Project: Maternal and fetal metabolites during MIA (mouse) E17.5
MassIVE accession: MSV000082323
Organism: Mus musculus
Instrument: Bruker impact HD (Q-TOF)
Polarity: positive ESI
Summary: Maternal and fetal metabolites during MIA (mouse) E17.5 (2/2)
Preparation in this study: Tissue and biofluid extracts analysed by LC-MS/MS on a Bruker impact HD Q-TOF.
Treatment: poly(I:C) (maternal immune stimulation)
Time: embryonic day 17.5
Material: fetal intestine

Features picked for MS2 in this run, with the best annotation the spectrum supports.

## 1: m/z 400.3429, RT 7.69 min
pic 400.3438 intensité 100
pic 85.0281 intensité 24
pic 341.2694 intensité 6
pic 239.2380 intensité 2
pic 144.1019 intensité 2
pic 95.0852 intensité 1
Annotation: Level 3: CAR 16:0 | C23H45NO4 | [M+H]+.
Assigned peaks: 400.3438 C23H46NO4+ precursor | 341.2694 C20H37O4+ (C3H9N lost) | 239.2380 C16H31O+ (C7H15NO3 lost) | 144.1019 C7H14NO2+ | 95.0852 C7H11+ | 85.0281 C4H5O2+

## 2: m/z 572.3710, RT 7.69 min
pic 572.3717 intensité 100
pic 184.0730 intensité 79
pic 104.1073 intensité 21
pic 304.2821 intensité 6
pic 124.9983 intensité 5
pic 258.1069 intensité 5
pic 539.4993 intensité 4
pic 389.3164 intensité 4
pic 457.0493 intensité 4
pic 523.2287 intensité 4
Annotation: LPC 22:4, C30H54NO7P, [M+H]+; lysophosphatidylcholine by its class-specific fragments.
Assigned peaks: 572.3717 C30H55NO7P+ precursor | 389.3164 C22H46O3P+ (C8H9NO4 lost) | 184.0730 C5H15NO4P+ | 104.1073 C5H14NO+

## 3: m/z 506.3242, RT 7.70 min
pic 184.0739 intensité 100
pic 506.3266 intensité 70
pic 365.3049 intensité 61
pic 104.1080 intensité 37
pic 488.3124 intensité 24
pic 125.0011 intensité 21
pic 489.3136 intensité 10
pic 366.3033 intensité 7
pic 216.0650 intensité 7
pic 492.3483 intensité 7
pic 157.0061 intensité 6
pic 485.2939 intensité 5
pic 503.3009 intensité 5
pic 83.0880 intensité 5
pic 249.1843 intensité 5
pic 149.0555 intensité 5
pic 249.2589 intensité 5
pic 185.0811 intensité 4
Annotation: Ion formula C25H49NO7P+; adduct and structure open. Estimated probability 1.00.
Assigned peaks: 506.3266 C25H49NO7P+ precursor | 488.3124 C25H47NO6P+ (H2O lost) | 366.3033 C22H40NO3+ (C3H9O4P lost) | 365.3049 C23H41O3+ (C2H8NO4P lost) | 249.2589 C18H33+ | 249.1843 C16H25O2+ | 185.0811 C9H13O4+ | 184.0739 C5H15NO4P+ | 157.0061 C6H6O3P+ | 125.0011 C2H6O4P+ | 104.1080 C5H14NO+

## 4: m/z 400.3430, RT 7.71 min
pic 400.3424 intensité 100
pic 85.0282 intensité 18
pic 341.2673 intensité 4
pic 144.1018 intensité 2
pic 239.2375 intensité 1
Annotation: Fragments are those of a acylcarnitine. Mass fits CAR 16:0, C23H45NO4, as [M+H]+. The spectrum gives chain length, not branching or attachment site.
Assigned peaks: 400.3424 C23H46NO4+ precursor | 341.2673 C20H37O4+ (C3H9N lost) | 239.2375 C16H31O+ (C7H15NO3 lost) | 144.1018 C7H14NO2+ | 85.0282 C4H5O2+

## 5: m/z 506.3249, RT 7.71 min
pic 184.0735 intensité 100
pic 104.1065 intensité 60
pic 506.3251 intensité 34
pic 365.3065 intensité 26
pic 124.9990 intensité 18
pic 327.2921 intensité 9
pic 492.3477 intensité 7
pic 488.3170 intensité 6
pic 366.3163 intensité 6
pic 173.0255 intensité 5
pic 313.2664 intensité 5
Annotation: Ion formula C25H49NO7P+; adduct and structure open. Estimated probability 0.99.
Assigned peaks: 506.3251 C25H49NO7P+ precursor | 488.3170 C25H47NO6P+ (H2O lost) | 366.3163 C19H45NO3P+ (C6H4O4 lost) | 365.3065 C23H41O3+ (C2H8NO4P lost) | 184.0735 C5H15NO4P+ | 124.9990 C2H6O4P+ | 104.1065 C5H14NO+

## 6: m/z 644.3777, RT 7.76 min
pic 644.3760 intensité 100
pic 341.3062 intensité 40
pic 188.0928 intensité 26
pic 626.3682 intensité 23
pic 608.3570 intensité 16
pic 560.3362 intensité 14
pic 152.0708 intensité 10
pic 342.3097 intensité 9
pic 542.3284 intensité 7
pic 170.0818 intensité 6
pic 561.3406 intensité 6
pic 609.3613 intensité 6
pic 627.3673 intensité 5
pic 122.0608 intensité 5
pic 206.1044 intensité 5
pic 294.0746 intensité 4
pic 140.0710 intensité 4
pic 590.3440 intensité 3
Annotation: Likely formula C29H58NO12P ([M+H]+, ion C29H59NO12P+). Estimated probability 0.93.
Possible structures for C29H58NO12P [M+H]+ (probability): CCCCCCCCCCCCCCCCCC(=O)OCC(O)COP(=O)(O)OCCNCC1(O)OCC(O)C(O)C1O 18% | CCCCCCCCCCCCCCCCCC(=O)OC(CO)COP(=O)(O)OCCNCC1(O)OCC(O)C(O)C1O 17% | none of these 65%
Assigned peaks: 644.3760 C29H59NO12P+ precursor | 626.3682 C29H57NO11P+ (H2O lost) | 608.3570 C29H55NO10P+ (2 H2O lost) | 590.3440 C29H53NO9P+ (3 H2O lost) | 560.3362 C28H51NO8P+ (CH8O4 lost) | 542.3284 C28H49NO7P+ (CH10O5 lost) | 341.3062 C21H41O3+ | 188.0928 C8H14NO4+ | 170.0818 C8H12NO3+ | 152.0708 C8H10NO2+ | 140.0710 C7H10NO2+ | 122.0608 C7H8NO+

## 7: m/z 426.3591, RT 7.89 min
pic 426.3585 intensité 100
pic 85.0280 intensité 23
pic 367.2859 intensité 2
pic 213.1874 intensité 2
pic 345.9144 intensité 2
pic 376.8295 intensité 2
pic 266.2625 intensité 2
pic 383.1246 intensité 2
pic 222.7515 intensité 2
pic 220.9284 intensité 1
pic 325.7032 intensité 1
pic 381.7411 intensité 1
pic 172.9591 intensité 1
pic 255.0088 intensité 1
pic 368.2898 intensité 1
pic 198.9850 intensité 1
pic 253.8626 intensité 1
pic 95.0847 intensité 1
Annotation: Ion formula C25H48NO4+; adduct and structure open. Estimated probability 0.97.
Assigned peaks: 426.3585 C25H48NO4+ precursor | 367.2859 C22H39O4+ (C3H9N lost) | 95.0847 C7H11+ | 85.0280 C4H5O2+

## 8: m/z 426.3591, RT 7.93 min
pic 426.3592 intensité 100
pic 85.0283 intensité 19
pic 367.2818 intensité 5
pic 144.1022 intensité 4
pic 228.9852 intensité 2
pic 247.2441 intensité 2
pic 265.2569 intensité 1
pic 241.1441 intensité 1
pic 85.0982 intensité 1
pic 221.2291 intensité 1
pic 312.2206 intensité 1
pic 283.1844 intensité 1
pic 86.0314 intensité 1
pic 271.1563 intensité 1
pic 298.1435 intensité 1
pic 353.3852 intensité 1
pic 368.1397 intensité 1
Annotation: Fragments are those of a acylcarnitine. Mass fits CAR 18:1, C25H47NO4, as [M+H]+. Double-bond position and branching are not determined.
Assigned peaks: 426.3592 C25H48NO4+ precursor | 247.2441 C18H31+ (C7H17NO4 lost) | 241.1441 C13H21O4+ (C12H27N lost) | 144.1022 C7H14NO2+ | 85.0283 C4H5O2+

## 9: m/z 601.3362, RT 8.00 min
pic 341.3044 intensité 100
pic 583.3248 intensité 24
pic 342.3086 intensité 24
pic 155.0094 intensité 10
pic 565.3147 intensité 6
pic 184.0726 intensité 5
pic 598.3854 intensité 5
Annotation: Lipid LPI 18:0 (C27H53O12P, [M+H]+); chains and positions are not fixed. Estimated probability 0.94.
Assigned peaks: 583.3248 C27H52O11P+ (H2O lost) | 565.3147 C27H50O10P+ (2 H2O lost) | 341.3044 C21H41O3+

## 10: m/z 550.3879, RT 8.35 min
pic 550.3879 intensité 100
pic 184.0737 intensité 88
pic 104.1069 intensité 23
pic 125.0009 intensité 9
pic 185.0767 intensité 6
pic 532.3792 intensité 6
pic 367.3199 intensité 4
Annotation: Lipid: LPC 20:1 (C28H56NO7P, [M+H]+).
Assigned peaks: 550.3879 C28H57NO7P+ precursor | 532.3792 C28H55NO6P+ (H2O lost) | 367.3199 C23H43O3+ (C5H14NO4P lost) | 184.0737 C5H15NO4P+ | 125.0009 C2H6O4P+ | 104.1069 C5H14NO+

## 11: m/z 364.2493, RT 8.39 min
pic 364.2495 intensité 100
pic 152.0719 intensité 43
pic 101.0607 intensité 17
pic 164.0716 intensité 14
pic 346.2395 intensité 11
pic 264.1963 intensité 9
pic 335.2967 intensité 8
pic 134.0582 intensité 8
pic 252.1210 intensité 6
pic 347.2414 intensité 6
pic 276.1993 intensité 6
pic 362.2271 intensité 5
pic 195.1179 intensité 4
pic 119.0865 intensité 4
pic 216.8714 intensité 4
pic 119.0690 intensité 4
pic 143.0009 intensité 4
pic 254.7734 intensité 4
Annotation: Ion formula C21H34NO4+; adduct and structure open. Estimated probability 0.98.
Assigned peaks: 364.2495 C21H34NO4+ precursor | 346.2395 C21H32NO3+ (H2O lost) | 264.1963 C16H26NO2+ (C5H8O2 lost) | 195.1179 C15H15+ (C6H19NO4 lost) | 164.0716 C9H10NO2+ | 152.0719 C8H10NO2+ | 119.0865 C9H11+ | 101.0607 C5H9O2+

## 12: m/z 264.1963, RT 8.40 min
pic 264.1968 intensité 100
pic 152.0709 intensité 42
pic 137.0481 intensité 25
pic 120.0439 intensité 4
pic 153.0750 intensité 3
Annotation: Likely formula C16H25NO2 ([M+H]+, ion C16H26NO2+). Likely class: Benzene and substituted derivatives. Estimated probability 0.99.
Possible structures for C16H25NO2 [M+H]+ (probability): 2-ethylhexyl 4-(methylamino)benzoate, CCCCC(CC)COC(=O)c1ccc(NC)cc1 30% | octan-2-yl 4-(methylamino)benzoate, CCCCCCC(C)OC(=O)c1ccc(NC)cc1 8% | none of these 62%
Assigned peaks: 264.1968 C16H26NO2+ precursor | 152.0709 C8H10NO2+ (C8H16 lost) | 137.0481 C7H7NO2+• | 120.0439 C7H6NO+ (C9H20O lost)

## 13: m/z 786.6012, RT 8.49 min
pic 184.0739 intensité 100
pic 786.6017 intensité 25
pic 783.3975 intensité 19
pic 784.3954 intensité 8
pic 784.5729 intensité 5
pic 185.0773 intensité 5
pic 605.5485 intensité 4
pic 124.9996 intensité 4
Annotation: PC 36:2, C44H84NO8P, [M+H]+; phosphatidylcholine by its class-specific fragments.
Assigned peaks: 786.6017 C44H85NO8P+ precursor | 605.5485 C39H73O4+ (C5H12NO4P lost) | 184.0739 C5H15NO4P+ | 124.9996 C2H6O4P+

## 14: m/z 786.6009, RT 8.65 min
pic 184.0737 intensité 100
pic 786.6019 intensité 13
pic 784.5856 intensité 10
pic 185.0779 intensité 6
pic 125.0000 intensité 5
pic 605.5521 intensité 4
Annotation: [M+H]+ of PC 36:2, C44H84NO8P (rule-based lipid annotation).
Assigned peaks: 786.6019 C44H85NO8P+ precursor | 605.5521 C39H73O4+ (C5H12NO4P lost) | 184.0737 C5H15NO4P+ | 125.0000 C2H6O4P+

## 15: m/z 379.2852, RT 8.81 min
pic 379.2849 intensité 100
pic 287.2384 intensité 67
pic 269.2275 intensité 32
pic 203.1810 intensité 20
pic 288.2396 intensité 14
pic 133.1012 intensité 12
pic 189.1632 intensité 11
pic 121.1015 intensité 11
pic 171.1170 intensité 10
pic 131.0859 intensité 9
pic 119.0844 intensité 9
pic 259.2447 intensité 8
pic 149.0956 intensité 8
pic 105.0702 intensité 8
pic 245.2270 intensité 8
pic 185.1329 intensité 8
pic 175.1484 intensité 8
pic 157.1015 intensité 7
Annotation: Ion formula C23H39O4+; adduct and structure open. Likely class: Glycerolipids. Estimated probability 1.00.
Assigned peaks: 379.2849 C23H39O4+ precursor | 287.2384 C20H31O+ (C3H8O3 lost) | 269.2275 C20H29+ (C3H10O4 lost) | 245.2270 C18H29+ (C5H10O4 lost) | 203.1810 C15H23+ (C8H16O4 lost) | 189.1632 C14H21+ (C9H18O4 lost) | 185.1329 C14H17+ (C9H22O4 lost) | 175.1484 C13H19+ | 171.1170 C13H15+ | 157.1015 C12H13+ | 149.0956 C10H13O+ | 133.1012 C10H13+ | 131.0859 C10H11+ | 121.1015 C9H13+ | 105.0702 C8H9+

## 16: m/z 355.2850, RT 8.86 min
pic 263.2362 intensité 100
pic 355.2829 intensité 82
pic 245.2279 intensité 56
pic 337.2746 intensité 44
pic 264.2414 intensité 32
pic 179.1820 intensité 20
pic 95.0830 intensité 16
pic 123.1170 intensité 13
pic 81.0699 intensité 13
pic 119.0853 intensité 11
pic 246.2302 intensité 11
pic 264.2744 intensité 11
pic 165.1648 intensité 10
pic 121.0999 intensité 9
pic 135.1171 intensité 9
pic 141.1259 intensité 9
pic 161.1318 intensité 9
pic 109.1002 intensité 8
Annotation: [M+H]+ of C21H38O4. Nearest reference: MG 18:2; the fit is partial. The chain is known only by its carbons and double bonds.
Assigned peaks: 355.2829 C21H39O4+ precursor | 337.2746 C21H37O3+ (H2O lost) | 263.2362 C18H31O+ (C3H8O3 lost) | 245.2279 C18H29+ (C3H10O4 lost) | 165.1648 C12H21+ (C9H18O4 lost) | 161.1318 C12H17+ (C9H22O4 lost) | 135.1171 C10H15+ | 123.1170 C9H15+ | 119.0853 C9H11+ | 81.0699 C6H9+

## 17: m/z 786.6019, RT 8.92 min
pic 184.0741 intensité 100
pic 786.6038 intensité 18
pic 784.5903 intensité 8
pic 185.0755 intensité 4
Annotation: Fragments are those of a phosphatidylcholine. Mass fits PC 36:2, C44H84NO8P, as [M+H]+.
Assigned peaks: 786.6038 C44H85NO8P+ precursor | 184.0741 C5H15NO4P+

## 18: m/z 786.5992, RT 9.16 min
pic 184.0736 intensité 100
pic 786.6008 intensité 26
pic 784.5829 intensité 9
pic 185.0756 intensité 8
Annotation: [M+H]+ of PC 36:2, C44H84NO8P (rule-based lipid annotation).
Assigned peaks: 786.6008 C44H85NO8P+ precursor | 184.0736 C5H15NO4P+

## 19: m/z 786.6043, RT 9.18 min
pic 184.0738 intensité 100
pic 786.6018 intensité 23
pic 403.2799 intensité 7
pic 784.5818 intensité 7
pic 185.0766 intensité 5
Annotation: Fragments are those of a phosphatidylcholine. Mass fits PC 36:2, C44H84NO8P, as [M+H]+.
Assigned peaks: 786.6018 C44H85NO8P+ precursor | 184.0738 C5H15NO4P+

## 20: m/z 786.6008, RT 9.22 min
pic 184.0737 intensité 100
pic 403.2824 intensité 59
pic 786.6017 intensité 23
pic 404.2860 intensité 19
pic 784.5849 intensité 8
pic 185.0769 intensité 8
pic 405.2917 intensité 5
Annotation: Lipid: PC 36:2 (C44H84NO8P, [M+H]+).
Assigned peaks: 786.6017 C44H85NO8P+ precursor | 403.2824 C25H39O4+ | 184.0737 C5H15NO4P+

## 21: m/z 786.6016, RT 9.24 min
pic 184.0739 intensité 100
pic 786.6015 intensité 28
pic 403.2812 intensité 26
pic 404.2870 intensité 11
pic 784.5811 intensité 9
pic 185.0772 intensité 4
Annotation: Fragments are those of a phosphatidylcholine. Mass fits PC 36:2, C44H84NO8P, as [M+H]+.
Assigned peaks: 786.6015 C44H85NO8P+ precursor | 184.0739 C5H15NO4P+

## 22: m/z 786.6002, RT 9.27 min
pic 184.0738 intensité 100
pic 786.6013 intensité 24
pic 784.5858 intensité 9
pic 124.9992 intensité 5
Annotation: Fragments are those of a phosphatidylcholine. Mass fits PC 36:2, C44H84NO8P, as [M+H]+.
Assigned peaks: 786.6013 C44H85NO8P+ precursor | 184.0738 C5H15NO4P+ | 124.9992 C2H6O4P+

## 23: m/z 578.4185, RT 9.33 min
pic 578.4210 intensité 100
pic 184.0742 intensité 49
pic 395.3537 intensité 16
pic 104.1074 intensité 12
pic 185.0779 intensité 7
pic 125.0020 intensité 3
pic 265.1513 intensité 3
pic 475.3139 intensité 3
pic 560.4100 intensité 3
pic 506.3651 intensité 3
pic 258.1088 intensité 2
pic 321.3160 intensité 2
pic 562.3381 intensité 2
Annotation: lysophosphatidylcholine; LPC 22:1; C30H60NO7P; [M+H]+.
Assigned peaks: 578.4210 C30H61NO7P+ precursor | 560.4100 C30H59NO6P+ (H2O lost) | 395.3537 C25H47O3+ (C5H14NO4P lost) | 321.3160 C22H41O+ | 258.1088 C8H21NO6P+ | 184.0742 C5H15NO4P+ | 104.1074 C5H14NO+

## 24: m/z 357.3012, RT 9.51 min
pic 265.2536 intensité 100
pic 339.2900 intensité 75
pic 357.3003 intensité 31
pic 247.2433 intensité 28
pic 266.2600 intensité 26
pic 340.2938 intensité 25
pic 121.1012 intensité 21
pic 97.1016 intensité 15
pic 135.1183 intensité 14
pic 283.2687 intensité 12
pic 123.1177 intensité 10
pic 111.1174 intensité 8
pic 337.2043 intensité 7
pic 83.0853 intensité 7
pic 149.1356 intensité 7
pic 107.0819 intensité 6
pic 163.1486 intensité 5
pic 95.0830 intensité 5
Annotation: Tentative: MG 18:1 (C21H40O4, [M+H]+).
Assigned peaks: 357.3003 C21H41O4+ precursor | 339.2900 C21H39O3+ (H2O lost) | 265.2536 C18H33O+ (C3H8O3 lost) | 247.2433 C18H31+ (C3H10O4 lost) | 163.1486 C12H19+ (C9H22O4 lost) | 123.1177 C9H15+ | 121.1012 C9H13+ | 111.1174 C8H15+ | 97.1016 C7H13+ | 83.0853 C6H11+

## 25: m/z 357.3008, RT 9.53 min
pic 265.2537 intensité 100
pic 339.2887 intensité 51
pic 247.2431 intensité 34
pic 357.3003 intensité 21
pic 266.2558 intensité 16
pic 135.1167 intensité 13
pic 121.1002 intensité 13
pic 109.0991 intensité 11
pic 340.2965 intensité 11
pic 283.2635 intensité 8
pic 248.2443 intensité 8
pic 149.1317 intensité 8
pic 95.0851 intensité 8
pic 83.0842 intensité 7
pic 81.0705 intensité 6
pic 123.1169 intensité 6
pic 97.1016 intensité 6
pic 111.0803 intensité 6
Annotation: Tentative: MG 18:1 (C21H40O4, [M+H]+).
Assigned peaks: 357.3003 C21H41O4+ precursor | 339.2887 C21H39O3+ (H2O lost) | 283.2635 C18H35O2+ (C3H6O2 lost) | 265.2537 C18H33O+ (C3H8O3 lost) | 247.2431 C18H31+ (C3H10O4 lost) | 149.1317 C11H17+ | 135.1167 C10H15+ | 123.1169 C9H15+ | 111.0803 C7H11O+ | 97.1016 C7H13+ | 95.0851 C7H11+ | 81.0705 C6H9+

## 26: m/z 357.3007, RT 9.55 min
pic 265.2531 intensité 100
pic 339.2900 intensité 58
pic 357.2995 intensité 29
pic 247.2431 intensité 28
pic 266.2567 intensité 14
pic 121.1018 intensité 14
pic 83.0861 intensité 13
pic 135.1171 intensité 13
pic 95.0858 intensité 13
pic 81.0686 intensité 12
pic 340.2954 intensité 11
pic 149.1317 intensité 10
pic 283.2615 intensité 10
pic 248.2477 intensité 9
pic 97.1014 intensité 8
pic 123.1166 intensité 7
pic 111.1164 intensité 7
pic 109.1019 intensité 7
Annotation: MG 18:1, C21H40O4, [M+H]+ (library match).
Assigned peaks: 357.2995 C21H41O4+ precursor | 339.2900 C21H39O3+ (H2O lost) | 265.2531 C18H33O+ (C3H8O3 lost) | 247.2431 C18H31+ (C3H10O4 lost) | 149.1317 C11H17+ | 135.1171 C10H15+ | 123.1166 C9H15+ | 121.1018 C9H13+ | 111.1164 C8H15+ | 109.1019 C8H13+ | 97.1014 C7H13+ | 95.0858 C7H11+ | 83.0861 C6H11+

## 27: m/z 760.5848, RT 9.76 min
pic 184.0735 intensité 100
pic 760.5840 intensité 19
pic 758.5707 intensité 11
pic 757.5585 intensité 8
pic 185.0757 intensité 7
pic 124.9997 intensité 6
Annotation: phosphatidylcholine; PC 34:1; C42H82NO8P; [M+H]+.
Assigned peaks: 760.5840 C42H83NO8P+ precursor | 184.0735 C5H15NO4P+ | 124.9997 C2H6O4P+

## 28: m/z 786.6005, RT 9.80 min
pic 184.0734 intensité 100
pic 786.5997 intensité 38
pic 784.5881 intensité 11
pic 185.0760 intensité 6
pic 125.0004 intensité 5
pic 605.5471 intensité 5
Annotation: phosphatidylcholine; PC 36:2; C44H84NO8P; [M+H]+.
Assigned peaks: 786.5997 C44H85NO8P+ precursor | 184.0734 C5H15NO4P+ | 125.0004 C2H6O4P+

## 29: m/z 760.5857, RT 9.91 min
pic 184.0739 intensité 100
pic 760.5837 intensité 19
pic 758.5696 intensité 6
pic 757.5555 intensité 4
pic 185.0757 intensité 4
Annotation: Lipid: PC 34:1 (C42H82NO8P, [M+H]+). Sum composition; the individual chains are not resolved.
Assigned peaks: 760.5837 C42H83NO8P+ precursor | 184.0739 C5H15NO4P+
